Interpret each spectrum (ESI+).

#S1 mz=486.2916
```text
70.065 : 100 [C4H8N+]
72.080 : 75 [C4H10N+]
153.102 : 41 [C8H13N2O+]
155.081 : 40
171.114 : 109
171.149 : 373 [C9H19N2O+]
172.151 : 53
181.098 : 45 [C9H13N2O2+]
187.107 : 999 [C8H15N2O3+]
188.110 : 133
199.108 : 116 [C9H15N2O3+]
199.144 : 277 [C10H19N2O2+]
201.123 : 35
270.147 : 35
288.155 : 162 [C12H22N3O5+]
289.159 : 40
300.193 : 32
369.212 : 39
```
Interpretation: Ion C22H40N5O7+, likely [M+H]+ of C22H39N5O7; structure open. Estimated probability 0.95. RT = 184 s.
Ranked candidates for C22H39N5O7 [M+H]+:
  0.18 CC(NC(=O)C1CCCN1C(=O)C(NC(=O)C(NC(=O)C(N)C(C)C)C(C)C)C(C)O)C(=O)O (in silico)
  0.82 other

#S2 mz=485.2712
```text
70.065 : 79 [C4H8N+]
72.081 : 108 [C4H10N+]
127.086 : 223 [C6H11N2O+]
129.102 : 249 [C6H13N2O+]
153.102 : 51 [C8H13N2O+]
155.081 : 332 [C7H11N2O2+]
157.096 : 248 [C7H13N2O2+]
171.077 : 48
173.092 : 999 [C7H13N2O3+]
174.095 : 86
209.091 : 33
211.145 : 37
214.119 : 84 [C9H16N3O3+]
230.113 : 501 [C9H16N3O4+]
231.115 : 68
237.088 : 32
256.167 : 37
329.181 : 42 [C14H25N4O5+]
```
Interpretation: Ion C21H37N6O7+, likely [M+H]+ of C21H36N6O7; structure open. Estimated probability 0.94. RT = 187 s.
Ranked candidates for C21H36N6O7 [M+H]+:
  0.11 CC(C)C(NC(=O)CN)C(=O)NC(C(=O)NCC(=O)N1CCCC1C(=O)NCC(=O)O)C(C)C (in silico)
  0.89 other

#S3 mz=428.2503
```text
70.065 : 95 [C4H8N+]
72.080 : 71 [C4H10N+]
86.096 : 21
115.085 : 24
116.071 : 32
127.086 : 43 [C6H11N2O+]
129.102 : 89 [C6H13N2O+]
155.081 : 177 [C7H11N2O2+]
156.082 : 27
157.098 : 88
169.133 : 29
173.092 : 999 [C7H13N2O3+]
174.095 : 102
175.115 : 22
197.130 : 29
212.103 : 62
254.149 : 55 [C12H20N3O3+]
329.179 : 116
```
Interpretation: Ion C19H34N5O6+, likely [M+H]+ of C19H33N5O6; structure open. Estimated probability 0.93. RT = 189 s

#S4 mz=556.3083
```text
70.065 : 84 [C4H8N+]
127.086 : 216 [C6H11N2O+]
129.102 : 244 [C6H13N2O+]
155.081 : 455 [C7H11N2O2+]
157.096 : 187 [C7H13N2O2+]
173.092 : 145 [C7H13N2O3+]
211.144 : 56 [C11H19N2O2+]
212.102 : 173 [C9H14N3O3+]
214.119 : 96 [C9H16N3O3+]
244.128 : 999 [C10H18N3O4+]
245.131 : 141
283.139 : 141
285.155 : 72
301.151 : 631 [C12H21N4O5+]
302.153 : 105
313.184 : 65 [C13H29O8+]
400.219 : 195 [C17H30N5O6+]
553.296 : 85
```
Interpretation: Ion C24H42N7O8+, likely [M+H]+ of C24H41N7O8; structure open. Estimated probability 0.92. RT = 190 s

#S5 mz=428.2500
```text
70.065 : 76 [C4H8N+]
72.081 : 189 [C4H10N+]
86.095 : 23
116.070 : 337 [C5H10NO2+]
117.073 : 26
127.086 : 39
129.102 : 463 [C6H13N2O+]
130.105 : 26
155.083 : 26
157.096 : 261 [C7H13N2O2+]
158.098 : 31
173.091 : 999 [C7H13N2O3+]
174.094 : 90
211.145 : 30
214.118 : 28
256.166 : 38
272.159 : 53 [C12H22N3O4+]
285.192 : 27
```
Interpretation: Ion C19H34N5O6+, likely [M+H]+ of C19H33N5O6; structure open. Likely class: Polypeptides. Estimated probability 0.98. RT = 192 s.
Ranked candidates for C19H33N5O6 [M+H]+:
  0.17 CC(C)C(NC(=O)CN)C(=O)NC(C(=O)NCC(=O)N1CCCC1C(=O)O)C(C)C (in silico)
  0.05 CC(C)C(N)C(=O)NCC(=O)NC(C(=O)NCC(=O)N1CCCC1C(=O)O)C(C)C (in silico)
  0.78 other

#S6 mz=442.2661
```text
70.064 : 121 [C4H8N+]
72.080 : 159 [C4H10N+]
86.096 : 304 [C5H12N+]
116.070 : 137 [C5H10NO2+]
120.080 : 58 [C8H10N+]
129.101 : 122
130.093 : 47
143.118 : 271 [C7H15N2O+]
157.097 : 361 [C7H13N2O2+]
171.112 : 149 [C8H15N2O2+]
173.092 : 999 [C7H13N2O3+]
174.096 : 90
200.139 : 86 [C9H18N3O2+]
214.119 : 385 [C9H16N3O3+]
215.122 : 59
228.134 : 80 [C10H18N3O3+]
237.121 : 45
299.207 : 159 [C14H27N4O3+]
```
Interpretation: Ion C20H36N5O6+, likely [M+H]+ of C20H35N5O6; structure open. Estimated probability 0.94. RT = 207 s

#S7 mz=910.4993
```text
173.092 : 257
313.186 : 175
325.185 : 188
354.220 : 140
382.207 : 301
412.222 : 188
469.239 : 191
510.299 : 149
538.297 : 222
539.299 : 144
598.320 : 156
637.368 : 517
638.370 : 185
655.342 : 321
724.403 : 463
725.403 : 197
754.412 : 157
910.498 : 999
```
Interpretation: No confident match or formula. RT = 210 s

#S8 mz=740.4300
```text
155.082 : 174
173.092 : 124 [C7H13N2O3+]
212.103 : 288
269.124 : 128
283.177 : 265
311.171 : 292
340.199 : 366
368.192 : 368
382.209 : 120
400.219 : 716
401.224 : 161
439.233 : 122
457.241 : 509
458.244 : 117
538.300 : 120
570.323 : 149
651.380 : 323
740.431 : 999 [C39H56F2N7O5+ precursor]
```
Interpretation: Best formula C39H55F2N7O5 as [M+H]+; not identified further. RT = 225 s

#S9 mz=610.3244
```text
86.097 : 123 [C5H12N+]
116.070 : 127 [C5H10NO2+]
120.080 : 999 [C8H10N+]
171.113 : 112 [C8H15N2O2+]
183.150 : 103
207.110 : 122
217.097 : 183 [C12H13N2O2+]
218.101 : 69
229.154 : 148 [C11H21N2O3+]
233.164 : 145 [C14H21N2O+]
235.109 : 249 [C15H13N3+•]
283.138 : 68 [C12H19N4O4+]
364.165 : 489 [C21H22N3O3+]
365.169 : 150
382.174 : 117 [C21H24N3O4+]
383.182 : 70 [C18H27N2O7+]
467.264 : 104 [C26H35N4O4+]
599.313 : 75
```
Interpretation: Ion C32H44N5O7+, likely [M+H]+ of C32H43N5O7; structure open. Estimated probability 0.96. RT = 266 s.
Ranked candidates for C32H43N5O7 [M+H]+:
  0.14 CC(C)CC(NC(=O)C(Cc1ccccc1)NC(=O)C(CO)NC(=O)C(N)Cc1ccccc1)C(=O)N1CCCC1C(=O)O (in silico)
  0.10 CCC(C)C(NC(=O)C(Cc1ccccc1)NC(=O)C(CO)NC(=O)C(N)Cc1ccccc1)C(=O)N1CCCC1C(=O)O (in silico)
  0.76 other

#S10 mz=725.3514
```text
116.070 : 192 [C5H10NO2+]
120.080 : 395 [C8H10N+]
207.113 : 248 [C11H15N2O2+]
217.098 : 306 [C12H13N2O2+]
229.154 : 250 [C11H21N2O3+]
235.108 : 999 [C12H15N2O3+]
263.102 : 514
332.123 : 884 [C16H18N3O5+]
333.126 : 143
348.190 : 163 [C18H26N3O4+]
350.136 : 495
451.197 : 238
469.206 : 258
479.191 : 365
497.202 : 279 [C25H29N4O7+]
582.293 : 278
610.286 : 399 [C31H40N5O8+]
611.291 : 150
```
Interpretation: Ion C36H49N6O10+, likely [M+H]+ of C36H48N6O10; structure open. Estimated probability 0.99. RT = 272 s

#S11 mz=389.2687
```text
107.085 : 177 [C8H11+]
119.085 : 153 [C9H11+]
145.100 : 228 [C11H13+]
157.100 : 255 [C12H13+]
159.116 : 256 [C12H15+]
173.132 : 159 [C13H17+]
197.132 : 172 [C15H17+]
199.148 : 175 [C15H19+]
209.131 : 175 [C16H17+]
211.148 : 223 [C16H19+]
227.142 : 394 [C16H19O+]
229.158 : 212 [C16H21O+]
245.153 : 180 [C16H21O2+]
261.182 : 153
335.237 : 494 [C24H31O+]
353.248 : 999 [C24H33O2+]
354.250 : 260
371.258 : 463 [C24H35O3+]
```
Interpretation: Ion formula C24H37O4+; adduct and structure open. Estimated probability 1.00. RT = 300 s.
Ranked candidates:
  0.24 3-Dehydrocholic acid, CC(CCC(=O)O)C1CCC2C3C(O)CC4CC(=O)CCC4(C)C3CC(O)C12C as [M+H-H2O]+
  0.06 2b-Hydroxycholate, CC(CCC(=O)O)C1CCC2C3C(O)CC4CC(O)C(O)CC4(C)C3CC(O)C12C as [M+H-2H2O]+
  0.06 CC(CCC(=O)O)C1CCC2C3C(O)CC4(O)CC(O)CCC4(C)C3CC(O)C12C as [M+H-2H2O]+
  0.04 CC(CCC(=O)O)C1CCC2C3C(O)C(O)C4CC(O)CCC4(C)C3CC(O)C12C as [M+H-2H2O]+
  0.04 1beta-Hydroxycholic acid, CC(CCC(=O)O)C1CCC2C3C(O)CC4CC(O)CC(O)C4(C)C3CC(O)C12C as [M+H-2H2O]+
  0.56 other

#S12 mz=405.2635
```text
145.101 : 154 [C11H13+]
147.117 : 156 [C11H15+]
159.117 : 210 [C12H15+]
195.116 : 247 [C15H15+]
197.132 : 244 [C15H17+]
199.147 : 143 [C15H19+]
209.132 : 170 [C16H17+]
211.147 : 281 [C16H19+]
223.148 : 169
229.159 : 149 [C16H21O+]
243.137 : 255 [C16H19O2+]
305.226 : 579 [C23H29+]
306.229 : 153
323.237 : 518 [C23H31O+]
333.221 : 327 [C24H29O+]
351.232 : 999 [C24H31O2+]
352.235 : 280
369.241 : 585 [C24H33O3+]
```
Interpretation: 3a-7,12-diketo-cholanic-acid, C24H36O5, [M+H]+, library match (level 2). SMILES CC(CCC(=O)O)C1CCC2C3C(=O)CC4CC(O)CCC4(C)C3CC(=O)C12C. RT = 301 s

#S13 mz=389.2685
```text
119.086 : 450 [C9H11+]
133.101 : 859 [C10H13+]
143.086 : 417
145.101 : 608 [C11H13+]
147.117 : 641 [C11H15+]
159.118 : 736
161.132 : 623 [C12H17+]
171.116 : 450 [C13H15+]
173.133 : 510 [C13H17+]
175.148 : 410 [C13H19+]
199.149 : 518 [C15H19+]
211.148 : 571 [C16H19+]
229.158 : 442 [C16H21O+]
261.184 : 595 [C17H25O2+]
335.236 : 454 [C24H31O+]
353.247 : 999 [C24H33O2+]
355.264 : 992
371.257 : 478 [C24H35O3+]
```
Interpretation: Ion formula C24H37O4+; adduct and structure open. Estimated probability 1.00. RT = 302 s

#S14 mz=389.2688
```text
133.101 : 250 [C10H13+]
143.085 : 232 [C11H11+]
145.101 : 282 [C11H13+]
157.101 : 285 [C12H13+]
159.117 : 251 [C12H15+]
185.132 : 228 [C14H17+]
197.132 : 292 [C15H17+]
199.148 : 232 [C15H19+]
209.132 : 265 [C16H17+]
225.164 : 236 [C17H21+]
227.143 : 318 [C16H19O+]
235.149 : 226
245.153 : 297 [C16H21O2+]
317.226 : 349 [C24H29+]
335.237 : 842 [C24H31O+]
353.248 : 999 [C24H33O2+]
354.250 : 248
371.258 : 272 [C24H35O3+]
```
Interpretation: Ion formula C24H37O4+; adduct and structure open. Estimated probability 1.00. RT = 315 s

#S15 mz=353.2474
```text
143.085 : 909 [C11H11+]
145.101 : 757 [C11H13+]
157.101 : 783 [C12H13+]
169.101 : 530 [C13H13+]
171.116 : 428 [C13H15+]
183.117 : 640 [C14H15+]
185.132 : 532 [C14H17+]
209.132 : 737 [C16H17+]
225.164 : 576 [C17H21+]
227.142 : 433 [C16H19O+]
235.148 : 999 [C18H19+]
245.154 : 650 [C16H21O2+]
253.158 : 673 [C18H21O+]
271.170 : 505 [C18H23O2+]
297.185 : 577 [C20H25O2+]
317.227 : 498 [C24H29+]
335.236 : 404 [C24H31O+]
353.247 : 464 [C24H33O2+ precursor]
```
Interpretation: Ion formula C24H33O2+; adduct and structure open. Likely class: Steroids and steroid derivatives. Possibly formed in the source. Estimated probability 1.00. RT = 315 s

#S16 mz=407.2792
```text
145.101 : 307 [C11H13+]
147.117 : 226 [C11H15+]
157.102 : 172 [C12H13+]
159.117 : 238 [C12H15+]
171.117 : 195 [C13H15+]
197.132 : 295 [C15H17+]
199.148 : 243 [C15H19+]
213.164 : 529 [C16H21+]
225.163 : 171
227.143 : 172
243.138 : 869
245.154 : 181 [C16H21O2+]
307.242 : 774 [C23H31+]
308.245 : 197
335.237 : 429 [C24H31O+]
353.247 : 999 [C24H33O2+]
354.251 : 303
371.258 : 230 [C24H35O3+]
```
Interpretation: Level 2: 3-alpha-7-beta-12-keto | C24H38O5 | [M+H]+ | CC(CCC(=O)O)C1CCC2C3C(O)CC4CC(O)CCC4(C)C3CC(=O)C12C. RT = 316 s

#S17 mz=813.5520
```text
243.139 : 93 [C16H19O2+]
271.171 : 53
307.243 : 98 [C23H31+]
335.236 : 162 [C24H31O+]
336.246 : 49
351.234 : 46
353.247 : 999 [C24H33O2+]
354.251 : 277
355.259 : 46
369.241 : 83 [C24H33O3+]
371.259 : 545 [C24H35O3+]
372.261 : 140
387.252 : 45 [C24H35O4+]
389.269 : 653 [C24H37O4+]
390.274 : 197
391.280 : 68
407.280 : 383 [C24H39O5+]
408.284 : 95
```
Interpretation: Ion formula C48H77O10+; adduct and structure open. Estimated probability 1.00. RT = 317 s

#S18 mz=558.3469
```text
126.022 : 246 [C2H8NO3S+]
145.101 : 151 [C11H13+]
147.116 : 102 [C11H15+]
157.100 : 102 [C12H13+]
159.115 : 105
199.148 : 112 [C15H19+]
213.166 : 145 [C13H25S+]
227.177 : 94
241.195 : 110 [C18H25+]
250.111 : 195 [C10H20NO4S+]
253.195 : 139 [C19H25+]
379.300 : 379
380.302 : 149
502.296 : 147
503.305 : 76
504.316 : 999 [C29H46NO4S+]
505.318 : 337
506.315 : 167 [C25H48NO7S+]
```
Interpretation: Ion C29H52NO7S+, likely [M+H]+ of C29H51NO7S; structure open. Estimated probability 0.90. RT = 328 s.
Ranked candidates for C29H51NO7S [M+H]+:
  0.44 CC(CCCC(C)C1CCC2C3C(O)CC4CC(O)CCC4(C)C3CC(O)C12C)C(=O)NCCS(=O)(=O)O
  0.56 other

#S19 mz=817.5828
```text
245.155 : 38
337.254 : 41
355.204 : 21
355.263 : 999 [C24H35O2+]
356.267 : 256
357.266 : 27
373.272 : 465 [C24H37O3+]
374.277 : 144
```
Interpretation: Ion formula C48H81O10+; adduct and structure open. Estimated probability 1.00. RT = 335 s.
Ranked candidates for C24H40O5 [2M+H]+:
  0.30 cholic acid, CC(CCC(=O)O)C1CCC2C3C(O)CC4CC(O)CCC4(C)C3CC(O)C12C
  0.70 other

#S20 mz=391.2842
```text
95.084 : 108
121.101 : 160 [C9H13+]
133.099 : 137
145.101 : 170 [C11H13+]
147.115 : 196
149.133 : 112 [C11H17+]
159.116 : 159 [C12H15+]
161.132 : 278 [C12H17+]
173.132 : 122 [C13H17+]
199.147 : 109 [C15H19+]
213.164 : 430 [C16H21+]
215.180 : 115 [C16H23+]
241.193 : 115 [C18H25+]
259.169 : 139 [C17H23O2+]
261.186 : 117
337.250 : 134 [C24H33O+]
355.265 : 999
356.265 : 236
```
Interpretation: Neutral formula C24H40O5 ([M+H-H2O]+); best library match cholic acid, SMILES OC1CC2CC(O)CCC2(C)C2CC(O)C3(C)C(C(C)CCC(=O)O)CCC3C12. The spectrum does not separate it from Muricholic acid (CC(CCC(=O)O)C1CCC2C3C(O)C(O)C4CC(O)CCC4(C)C3CCC12C). RT = 335 s

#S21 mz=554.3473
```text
136.076 : 181 [C8H10NO+]
145.102 : 308 [C11H13+]
149.133 : 181
165.053 : 238 [C9H9O3+]
166.059 : 96
182.080 : 380 [C9H12NO3+]
245.155 : 101
309.258 : 999 [C23H33+]
310.260 : 201
327.272 : 105
335.235 : 98 [C24H31O+]
337.253 : 148 [C24H33O+]
351.231 : 90 [C24H31O2+]
355.264 : 317 [C24H35O2+]
356.266 : 110
373.271 : 148 [C24H37O3+]
518.327 : 96 [C33H44NO4+]
554.341 : 140 [C33H48NO6+ precursor]
```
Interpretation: Ion C33H48NO6+, likely [M+H]+ of C33H47NO6; structure open. Estimated probability 0.90. RT = 341 s.
Ranked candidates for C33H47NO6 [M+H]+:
  0.19 CC(CCC(=O)NC(Cc1ccc(O)cc1)C(=O)O)C1CCC2C3CCC4CC(O)CCC4(C)C3CC(=O)C12C (in silico)
  0.81 other

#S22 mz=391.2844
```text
107.085 : 265 [C8H11+]
119.085 : 260 [C9H11+]
121.101 : 243 [C9H13+]
133.101 : 289 [C10H13+]
145.101 : 352 [C11H13+]
147.117 : 604 [C11H15+]
149.132 : 243 [C11H17+]
159.116 : 381 [C12H15+]
161.132 : 636 [C12H17+]
199.148 : 374 [C15H19+]
201.164 : 480 [C15H21+]
213.164 : 354 [C16H21+]
215.179 : 685 [C16H23+]
309.258 : 812 [C23H33+]
327.268 : 829 [C23H35O+]
337.252 : 522 [C24H33O+]
355.263 : 999 [C24H35O2+]
373.274 : 256 [C24H37O3+]
```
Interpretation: C24H38O4, seen as [M+H]+. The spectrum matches 12-Ketolithocholic acid, C12(C)C(=O)CC3C(CCC4CC(O)CCC43C)C1CCC2C(C)CCC(=O)O (MSI level 2). Isomers are not excluded. RT = 347 s

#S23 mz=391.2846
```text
107.085 : 313 [C8H11+]
119.085 : 325 [C9H11+]
121.101 : 232 [C9H13+]
133.101 : 394 [C10H13+]
145.101 : 446 [C11H13+]
147.117 : 601 [C11H15+]
149.132 : 249 [C11H17+]
159.117 : 361 [C12H15+]
161.132 : 697 [C12H17+]
187.148 : 249 [C14H19+]
199.148 : 410 [C15H19+]
201.163 : 438 [C15H21+]
213.163 : 359 [C16H21+]
215.179 : 628 [C16H23+]
309.258 : 773 [C23H33+]
327.269 : 781 [C23H35O+]
337.252 : 489 [C24H33O+]
355.263 : 999 [C24H35O2+]
```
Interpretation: C24H38O4, seen as [M+H]+. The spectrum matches 12-Ketolithocholic acid, O=C(O)CCC(C)C1CCC2C3CCC4CC(O)CCC4(C)C3CC(=O)C12C (MSI level 2). RT = 349 s

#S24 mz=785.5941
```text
135.116 : 28
147.116 : 21
161.133 : 29
175.147 : 20
215.178 : 21
221.153 : 24
223.169 : 20
261.186 : 29
321.259 : 31
339.268 : 145 [C24H35O+]
340.272 : 39
355.263 : 41 [C24H35O2+]
357.279 : 999 [C24H37O2+]
358.282 : 284
359.285 : 40
373.273 : 28
375.289 : 73 [C24H39O3+]
376.294 : 25
```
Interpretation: Ion formula C48H81O8+; adduct and structure open. Likely class: Steroids and steroid derivatives. Estimated probability 1.00. RT = 356 s.
Ranked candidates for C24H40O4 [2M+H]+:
  0.30 ChenoDeoxyCholic acid, CC(CCC(=O)O)C1CCC2C3C(O)CC4CC(O)CCC4(C)C3CCC12C
  0.06 Hyodeoxycholic acid, CC(CCC(=O)O)C1CCC2C3CC(O)C4CC(O)CCC4(C)C3CCC12C
  0.64 other

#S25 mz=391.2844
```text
107.085 : 103 [C8H11+]
133.101 : 105 [C10H13+]
145.101 : 634 [C11H13+]
147.116 : 176 [C11H15+]
149.132 : 231 [C11H17+]
159.117 : 153 [C12H15+]
161.132 : 115 [C12H17+]
199.148 : 254 [C15H19+]
201.164 : 193 [C15H21+]
213.164 : 190 [C16H21+]
215.179 : 227 [C16H23+]
227.179 : 120 [C17H23+]
309.258 : 999 [C23H33+]
310.261 : 227
319.242 : 91 [C24H31+]
337.253 : 217 [C24H33O+]
355.263 : 479 [C24H35O2+]
356.266 : 116
```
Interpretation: [M+H]+, C24H38O4, CC(CCC(=O)O)C1CCC2C3CCC4CC(O)CCC4(C)C3CC(=O)C12C, 12-Ketolithocholic acid [level 2]. RT = 359 s

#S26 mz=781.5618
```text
145.101 : 37
215.179 : 30
245.153 : 27
309.258 : 619 [C23H33+]
310.262 : 151
319.243 : 35
327.268 : 32
337.253 : 220 [C24H33O+]
338.256 : 52
355.264 : 894 [C24H35O2+]
356.267 : 243
357.270 : 30
373.274 : 999 [C24H37O3+]
374.278 : 280
375.281 : 39
391.284 : 396 [C24H39O4+]
392.288 : 109
```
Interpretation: Ion formula C48H77O8+; adduct and structure open. Likely class: Steroids and steroid derivatives. Estimated probability 1.00. RT = 360 s

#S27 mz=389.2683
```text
119.085 : 140 [C9H11+]
133.101 : 164 [C10H13+]
145.101 : 533 [C11H13+]
147.116 : 999 [C11H15+]
157.101 : 132 [C12H13+]
159.117 : 211 [C12H15+]
161.132 : 197 [C12H17+]
197.132 : 169 [C15H17+]
199.148 : 324 [C15H19+]
211.148 : 170 [C16H19+]
213.164 : 332 [C16H21+]
307.242 : 269 [C23H31+]
309.257 : 211 [C23H33+]
325.252 : 924 [C23H33O+]
326.255 : 247
335.237 : 226 [C24H31O+]
353.248 : 316 [C24H33O2+]
371.258 : 181 [C24H35O3+]
```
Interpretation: Ion formula C24H37O4+; adduct and structure open. Likely class: Steroids and steroid derivatives. Estimated probability 1.00. RT = 363 s

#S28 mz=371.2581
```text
105.069 : 151 [C8H9+]
107.085 : 106 [C8H11+]
119.086 : 129 [C9H11+]
133.101 : 147 [C10H13+]
145.101 : 661 [C11H13+]
147.116 : 999 [C11H15+]
159.116 : 178 [C12H15+]
161.132 : 201 [C12H17+]
173.131 : 97 [C13H17+]
185.133 : 96 [C14H17+]
197.131 : 129 [C15H17+]
199.148 : 355 [C15H19+]
211.148 : 196 [C16H19+]
213.164 : 242 [C16H21+]
307.242 : 224 [C23H31+]
325.253 : 560 [C23H33O+]
335.239 : 140
353.248 : 142 [C24H33O2+]
```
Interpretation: Ion formula C24H35O3+; adduct and structure open. Estimated probability 1.00. RT = 364 s

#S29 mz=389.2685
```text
133.100 : 175 [C10H13+]
145.101 : 486 [C11H13+]
147.117 : 999 [C11H15+]
157.101 : 135 [C12H13+]
159.117 : 173 [C12H15+]
161.132 : 180 [C12H17+]
197.132 : 188 [C15H17+]
199.148 : 324 [C15H19+]
211.148 : 152 [C16H19+]
213.163 : 282 [C16H21+]
215.180 : 116 [C16H23+]
307.242 : 254 [C23H31+]
309.257 : 191 [C23H33+]
325.253 : 905 [C23H33O+]
326.256 : 190
335.236 : 184 [C24H31O+]
353.247 : 258 [C24H33O2+]
371.258 : 159 [C24H35O3+]
```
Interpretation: Ion formula C24H37O4+; adduct and structure open. Likely class: Steroids and steroid derivatives. Estimated probability 1.00. RT = 365 s

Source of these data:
Organism or sample type: Acinonyx jubatus
Acquired on: maXis
Treatment: diet change to new meat diet
Time: DAY 2
Health: healthy
Material: feces
Method: C18 positive ESI maXis
Project: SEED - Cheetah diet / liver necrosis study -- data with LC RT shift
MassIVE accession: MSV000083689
